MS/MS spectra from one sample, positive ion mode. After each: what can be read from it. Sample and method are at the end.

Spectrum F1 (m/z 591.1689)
85.0285	15% = C4H5O2+
129.0548	4%
301.0706	4%
306.1095	89% = C16H18O6+•
307.0641	3%
307.0793	4%
307.1128	100% = C23H15O+
308.1155	25%
309.1172	2%
313.0700	30% = C17H13O6+
314.0727	7%
325.0708	3%
327.0858	3%
329.0654	3%
337.0699	5% = C19H13O6+
339.0924	4% = C12H19O11+
341.0657	7% = C18H13O7+
343.0814	14% = C18H15O7+
344.0842	3%
353.0692	2%
353.1083	6% = C13H21O11+
354.1074	2%
355.0801	2%
357.0609	3%
367.0817	4%
381.0970	9% = C21H17O7+
382.1006	3%
383.0760	14% = C20H15O8+
384.0784	4%
399.1089	2%
409.0916	21% = C22H17O8+ (loss of C6H14O6)
410.0948	6%
427.1023	35% = C22H19O9+ (loss of C6H12O5)
428.1062	11%
445.1129	19% = C22H21O10+ (loss of C6H10O4)
446.1168	6%
Assignment: C28H31O14+; most likely C28H30O14 as [M+H]+. No structure assigned. Confidence 0.98. Eluted at 183 s.

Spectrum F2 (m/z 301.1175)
81.0707	4% = C6H9+
95.0497	1%
119.0502	1%
121.0649	8% = C8H9O+ (loss of C8H8N2O3)
135.1184	1%
136.0766	1%
140.0722	3%
147.0441	29% = C9H7O2+ (loss of C7H10N2O2)
162.0562	1%
202.0194	2%
210.0942	4%
212.1108	5%
213.1021	7% = C13H13N2O+ (loss of C3H4O3)
220.0284	5%
226.0776	5%
227.0826	3%
227.1215	17%
228.1041	3%
228.1252	3%
237.1049	3%
238.0890	1%
240.0932	10%
241.0741	2%
241.0972	56% = C14H13N2O2+ (loss of C2H4O2)
242.1010	10%
255.0755	3%
255.1126	100% = C15H15N2O2+ (loss of CH2O2)
256.0989	16%
256.1200	21% = C15H16N2O2+•
257.1035	2%
257.1298	3%
283.0800	4%
283.1073	63% = C16H15N2O3+ (loss of H2O)
284.1123	5%
284.1373	9%
301.1182	14% = precursor
Assignment: Ion formula C16H17N2O4+; adduct and structure open. Confidence 1.00. Eluted at 185 s.
Candidates for C16H16N2O4 [M+H]+, with the chance of each: C=CC1=C(C)C(=CC2=NC(=O)C(CCC(=O)O)=C2C)NC1=O, p=0.08; C=CC1=C(C)C(=O)NC1=CC1=C(C)C(=CCC(=O)O)C(=O)N1 (in silico), p=0.06; CCc1cc(=O)n(C)c2c1C(=O)C1=C(NC(O)C=C1C)C2=O, p=0.03; other, p=0.83

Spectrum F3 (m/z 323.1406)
91.0544	2%
119.0491	6% = C8H7O+
130.0651	3%
147.0441	100% = C9H7O2+ coumaroyl acylium
148.0474	11%
159.0917	21% = C10H11N2+ (loss of C9H8O3)
160.0759	11% = C10H10NO+ (loss of C9H9NO2)
160.0952	2%
161.0794	2%
163.0390	4%
177.1022	18% = C10H13N2O+ (loss of C9H6O2)
178.1060	3%
203.0811	1%
236.1277	1%
305.1270	1%
323.1452	7%
Assignment: C19H18N2O3, seen as [M+H]+; assigned to N-(p-Coumaroyl) serotonin, O=C(C=Cc1ccc(O)cc1)NCCc1c[nH]c2ccc(O)cc12. Confidence 0.93. Eluted at 187 s.
Candidates for C19H18N2O3 [M+H]+, with the chance of each: N-(p-Coumaroyl) serotonin, O=C(C=Cc1ccc(O)cc1)NCCc1c[nH]c2ccc(O)cc12, p=0.93; other, p=0.07

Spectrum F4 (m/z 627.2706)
85.0293	4% = C4H5O2+
93.0707	1%
121.0649	19% = C8H9O+
145.0284	14% = C9H5O2+
146.0330	1%
147.0454	3%
177.0329	4%
177.0547	100% = C10H9O3+
178.0584	10%
255.1145	1%
306.1129	2%
314.1034	4%
314.1379	66% = C18H20NO4+
315.1413	12%
316.1507	1%
345.1198	6%
447.3560	1%
Assignment: Ion formula C36H39N2O8+; adduct and structure open. Class: Phenols. Confidence 1.00. Eluted at 189 s.

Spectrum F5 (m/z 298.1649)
81.0706	11% = C6H9+
93.0706	4%
95.0860	4%
96.0453	10% = C5H6NO+
107.0499	4%
107.0864	4%
109.1019	5% = C8H13+ (loss of C7H11NO5)
121.0660	12%
122.0616	11%
124.0770	14%
133.1023	4%
136.0766	8% = C8H10NO+ (loss of C7H14O4)
150.0570	10%
161.0981	4%
163.0408	12%
189.0931	3%
192.1393	5% = C12H18NO+ (loss of C3H6O4)
208.1336	19% = C12H18NO2+ (loss of C3H6O3)
210.1509	4%
211.0304	4%
220.1334	41% = C13H18NO2+ (loss of C2H6O3)
221.1401	4%
225.1146	4%
233.9338	4%
238.1438	100% = C13H20NO3+ (loss of C2H4O2)
239.1466	19%
248.1307	9%
250.1433	33% = C14H20NO3+ (loss of CH4O2)
252.1591	29% = C14H22NO3+ (loss of CH2O2)
253.1661	5%
264.1592	82%
266.1429	5%
272.0943	5%
279.2090	7%
282.1698	59%
298.1647	32% = precursor
Assignment: Ion formula C15H24NO5+; adduct and structure open. Confidence 0.99. Eluted at 192 s.

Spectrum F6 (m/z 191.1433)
81.0700	6% = C6H9+ (loss of C7H10O)
85.0649	19% = C5H9O+ (loss of C8H10)
91.0542	8% = C7H7+ (loss of C6H12O)
93.0699	12% = C7H9+ (loss of C6H10O)
95.0492	5% = C6H7O+ (loss of C7H12)
95.0856	7% = C7H11+ (loss of C6H8O)
97.0648	11% = C6H9O+ (loss of C7H10)
105.0699	25% = C8H9+ (loss of C5H10O)
105.9629	4%
107.0855	53% = C8H11+ (loss of C5H8O)
108.0887	7%
109.0649	11% = C7H9O+ (loss of C6H10)
109.1012	60% = C8H13+ (loss of C5H6O)
110.1045	5%
119.0855	10% = C9H11+ (loss of C4H8O)
121.0648	7% = C8H9O+ (loss of C5H10)
121.1012	66%
122.1046	8%
123.0804	44% = C8H11O+ (loss of C5H8)
128.0192	6%
131.0855	39% = C10H11+ (loss of C3H8O)
132.0890	5%
133.0648	5% = C9H9O+ (loss of C4H10)
133.1012	35% = C10H13+ (loss of C3H6O)
134.1044	4%
135.0804	24% = C9H11O+ (loss of C4H8)
139.9822	6%
145.1012	9% = C11H13+ (loss of C2H6O)
147.1168	27% = C11H15+ (loss of C2H4O)
149.0960	7% = C10H13O+ (loss of C3H6)
149.1325	16% = C11H17+ (loss of C2H2O)
158.1092	7% = C12H14+•
167.9770	9%
173.1325	57% = C13H17+ (loss of H2O)
174.1359	11%
191.1430	100% = precursor
Assignment: Ion formula C13H19O+; adduct and structure open. Confidence 1.00. Eluted at 192 s.

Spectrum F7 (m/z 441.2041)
81.0706	2%
84.0813	1%
85.0292	5%
87.0558	2%
89.1080	1%
91.0548	2%
93.0704	1%
95.0864	1%
109.0292	1%
121.0652	10%
126.0675	6%
127.0396	1%
130.0504	2%
132.0664	2%
133.0626	6%
140.0702	8%
145.0284	23% = C9H5O2+
159.0791	3%
163.1132	1%
171.1186	1%
177.0548	100% = C10H9O3+
178.0584	13%
204.0141	2%
220.1354	2%
232.0745	7%
238.1470	5%
248.1308	2%
265.1548	30% = C14H21N2O3+ (loss of C10H8O3)
266.1580	3%
270.2113	2%
274.1285	1%
281.1395	2%
301.1747	9%
304.0840	2%
305.2151	1%
323.2005	2%
Assignment: C24H28N2O6, [M+H]+: Diferuloyl putrescine or an isomer (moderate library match). COc1cc(C=CC(=O)NCCCCNC(=O)C=Cc2ccc(O)c(OC)c2)ccc1O. Eluted at 193 s.

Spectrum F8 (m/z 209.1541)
79.0551	2%
81.0700	3%
84.9598	8%
93.0700	3%
95.0491	4% = C6H7O+ (loss of C7H14O)
95.0857	5% = C7H11+ (loss of C6H10O2)
102.9703	2%
105.0700	3%
107.0856	6% = C8H11+ (loss of C5H10O2)
109.0648	100% = C7H9O+ (loss of C6H12O)
109.1012	16% = C8H13+ (loss of C5H8O2)
110.0681	9%
110.1048	2%
111.0805	2%
119.0870	1%
121.1012	3%
123.0804	10% = C8H11O+ (loss of C5H10O)
131.0855	6% = C10H11+ (loss of C3H10O2)
133.1015	3%
135.0804	32% = C9H11O+ (loss of C4H10O)
136.0839	3%
139.1117	1%
143.9968	2%
145.1015	1%
147.1170	2%
149.0608	1%
149.0961	4%
149.1324	2%
151.1116	2%
153.0909	5% = C9H13O2+ (loss of C4H8)
173.1326	9% = C13H17+ (loss of 2 H2O)
174.1361	2%
191.1430	28% = C13H19O+ (loss of H2O)
192.1022	2%
192.1465	6%
209.1535	8% = precursor
Assignment: C13H21O2+; most likely C13H20O2 as [M+H]+. No structure assigned. Confidence 0.85. Eluted at 195 s.

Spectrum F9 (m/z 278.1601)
79.0551	4%
80.9487	8%
81.0707	11% = C6H9+ (loss of C6H15NO6)
85.0656	2%
91.0552	12% = C7H7+ (loss of C5H17NO6)
93.0707	10% = C7H9+ (loss of C5H15NO6)
95.0862	3%
97.0656	3%
99.0449	4% = C5H7O2+ (loss of C7H17NO4)
105.0710	10%
107.0857	17% = C8H11+ (loss of C4H13NO6)
109.1012	35% = C8H13+ (loss of C4H11NO6)
113.0610	11%
117.0711	3%
119.0867	2%
123.1181	8%
133.1012	86% = C10H13+ (loss of C2H11NO6)
134.1063	14%
147.0458	9%
149.0233	15% = C8H5O3+ (loss of C4H19NO3)
151.1118	93% = C10H15O+ (loss of C2H9NO5)
152.1154	13%
161.0979	4%
169.1223	39% = C10H17O2+ (loss of C2H7NO4)
170.1271	6%
179.1094	17%
180.1113	3%
197.1176	25% = C11H17O3+ (loss of CH7NO3)
198.1225	3%
213.9252	2%
215.1280	100% = C11H19O4+ (loss of CH5NO2)
216.1346	18%
219.0602	8%
234.0414	3%
261.1332	23% = C12H21O6+ (loss of NH3)
266.0658	34%
Assignment: C12H24NO6+; most likely C12H20O6 as [M+NH4]+. No structure assigned. Confidence 0.98. Eluted at 197 s.

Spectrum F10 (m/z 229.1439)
75.0444	1%
81.0699	2%
85.0648	2%
93.0698	2%
95.0491	6% = C6H7O+ (loss of C6H14O3)
95.0856	5% = C7H11+ (loss of C5H10O4)
107.0855	2%
109.1012	100% = C8H13+ (loss of C4H8O4)
110.1045	10%
111.0439	1%
119.0856	5% = C9H11+ (loss of C3H10O4)
121.0649	4%
123.1167	14% = C9H15+ (loss of C3H6O4)
124.1198	2%
127.1118	51% = C8H15O+ (loss of C4H6O3)
128.1150	5%
133.1012	5% = C10H13+ (loss of C2H8O4)
135.1169	2%
136.1203	2%
137.0961	11% = C9H13O+ (loss of C3H8O3)
138.0997	2%
143.0856	1%
146.1045	1%
151.1120	3%
155.1066	5% = C9H15O2+ (loss of C3H6O2)
161.0961	9% = C11H13O+ (loss of CH8O3)
162.0996	1%
164.1152	5%
173.1173	12% = C9H17O3+ (loss of C3H4O)
175.0568	1%
179.1066	18% = C11H15O2+ (loss of CH6O2)
180.1101	2%
195.1386	2%
197.1171	13% = C11H17O3+ (loss of CH4O)
198.1207	2%
211.1323	2%
Assignment: C12H21O4+; most likely C12H20O4 as [M+H]+. No structure assigned. Confidence 0.97. Eluted at 199 s.

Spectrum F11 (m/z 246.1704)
81.0706	1%
93.0707	2%
95.0492	5% = C6H7O+ (loss of C6H17NO3)
95.0855	5% = C7H11+ (loss of C5H13NO4)
107.0862	2%
109.1012	100% = C8H13+ (loss of C4H11NO4)
110.1045	10%
119.0856	9% = C9H11+ (loss of C3H13NO4)
121.0661	3%
123.1168	25% = C9H15+ (loss of C3H9NO4)
124.0870	67%
124.1215	3%
127.1118	78% = C8H15O+ (loss of C4H9NO3)
128.1150	9%
133.1011	6% = C10H13+ (loss of C2H11NO4)
137.0961	16% = C9H13O+ (loss of C3H11NO3)
148.0887	2%
151.1138	4%
155.1065	13% = C9H15O2+ (loss of C3H9NO2)
156.1111	2%
161.0960	10% = C11H13O+ (loss of CH11NO3)
165.1161	3%
169.1244	3%
173.1173	27% = C9H17O3+ (loss of C3H7NO)
174.1232	4%
179.1066	42% = C11H15O2+ (loss of CH9NO2)
180.1099	6%
183.1404	3%
189.1153	1%
197.1172	87% = C11H17O3+ (loss of CH7NO)
198.1207	14%
211.1329	29% = C12H19O3+ (loss of H2O + NH3)
212.1361	5%
228.1340	3%
229.1443	5% = C12H21O4+ (loss of NH3)
Assignment: C12H24NO4+; most likely C12H20O4 as [M+NH4]+. No structure assigned. Confidence 0.97. Eluted at 200 s.

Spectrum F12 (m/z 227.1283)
79.0544	11%
81.0700	11%
83.0493	2%
83.0857	7%
91.0542	3%
93.0699	19%
95.0491	4%
95.0855	29% = C7H11+ (loss of C5H8O4)
96.0888	2%
97.0284	3%
97.0648	2%
99.0441	4% = C5H7O2+ (loss of C7H12O2)
105.0699	4% = C8H9+ (loss of C4H10O4)
107.0491	7%
107.0855	20% = C8H11+ (loss of C4H8O4)
108.0888	2%
109.1012	7%
117.0698	5% = C9H9+ (loss of C3H10O4)
119.0855	9% = C9H11+ (loss of C3H8O4)
121.0648	5% = C8H9O+ (loss of C4H10O3)
121.1011	14%
125.0597	4%
127.1116	2%
133.1012	5% = C10H13+ (loss of C2H6O4)
135.0812	2%
135.1168	62% = C10H15+ (loss of C2H4O4)
136.1201	8%
139.0754	2%
145.1012	31% = C11H13+ (loss of CH6O4)
146.1045	5%
163.1118	96% = C11H15O+ (loss of CH2O2 + H2O)
164.1151	15%
181.1223	19%
182.1257	3%
209.1170	4%
227.1279	100% = precursor
Assignment: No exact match. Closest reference: Piliformic-acid, CCCCCC=C(C(=O)O)C(C)C(=O)O ([M+H]+ 215.1278), shifted by +12.0000 (+C). So [M+H]+ of C12H18O4. The formula is firmer than the structure. Eluted at 201 s.

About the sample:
Sample origin: Zea mays
Mass spectrometer: Q-Exactive
Preparation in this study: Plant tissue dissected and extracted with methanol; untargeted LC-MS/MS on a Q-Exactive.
Extract: methanol
Treatment: untreated control
Material: corn plant tissue
Data set: Corn-Bacillus Interaction V
